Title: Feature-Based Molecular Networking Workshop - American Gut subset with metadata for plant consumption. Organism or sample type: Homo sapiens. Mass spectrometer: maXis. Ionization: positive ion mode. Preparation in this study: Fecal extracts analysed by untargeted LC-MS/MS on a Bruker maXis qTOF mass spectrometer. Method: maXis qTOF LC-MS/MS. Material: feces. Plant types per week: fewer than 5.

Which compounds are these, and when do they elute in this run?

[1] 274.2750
88.0760 69 C4H10NO+
105.0737 52
106.0864 105 C4H12NO2+
140.0543 58
213.1668 48
230.2492 54 C14H32NO+
256.2656 54 C16H34NO+
257.2661 35
274.2753 999 C16H36NO2+ precursor
-> Composition C16H36NO2+; not identified further. tR 12.0 min.
Ranked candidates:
- Palmitic acid, CCCCCCCCCCCCCCCC(=O)O as [M+NH4]+: 0.30
- Lauryldiethanolamine, CCCCCCCCCCCCN(CCO)CCO as [M+H]+: 0.18
- none of these: 0.52

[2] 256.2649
88.0769 162 C4H10NO+
99.1179 68 C7H15+
102.0927 160 C5H12NO+
200.1052 90
213.1590 57
233.9080 64
256.2650 999 C16H34NO+ precursor
-> Ion C16H34NO+, likely [M+H]+ of C16H33NO; structure open. tR 12.0 min.
Ranked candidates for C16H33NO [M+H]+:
- Palmitamide, CCCCCCCCCCCCCCCC(N)=O: 0.35
- N-tetradecylacetamide, CCCCCCCCCCCCCCNC(C)=O: 0.08
- N-(12-methyltridecyl)acetamide, CC(=O)NCCCCCCCCCCCC(C)C: 0.05
- none of these: 0.52

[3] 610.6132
270.2790 230
271.2831 61
322.3482 301 C22H44N+
340.3588 424 C22H46NO+
341.3635 68
358.3683 86 C22H48NO2+
592.6039 999 C39H78NO2+
593.6084 337
594.6113 75
610.6133 501
-> Ion C39H80NO3+, likely [M+H]+ of C39H79NO3; structure open. Class: Sphingolipids. tR 10.0 min.

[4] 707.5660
184.0751 634 C5H15NO4P+
322.3074 118
340.3251 123
548.5450 163 C36H70NO2+
563.5040 703
564.5081 298
566.5522 999 C36H72NO3+
567.5505 244 C35H71N2O3+
568.5572 106
707.5634 124
-> Composition C38H80N2O7P+; not identified further. Class: Organic phosphoric acids and derivatives. tR 12.1 min.

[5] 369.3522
95.0869 150 C7H11+
109.1028 245 C8H13+
119.0874 175
133.1036 161
135.1180 218 C10H15+
147.1179 360 C11H15+
149.1334 169 C11H17+
161.1332 394 C12H17+
259.2423 147 C19H31+
369.3520 999 C27H45+ precursor
-> Composition C27H45+; not identified further. Class: Steroids and steroid derivatives. tR 9.2 min.
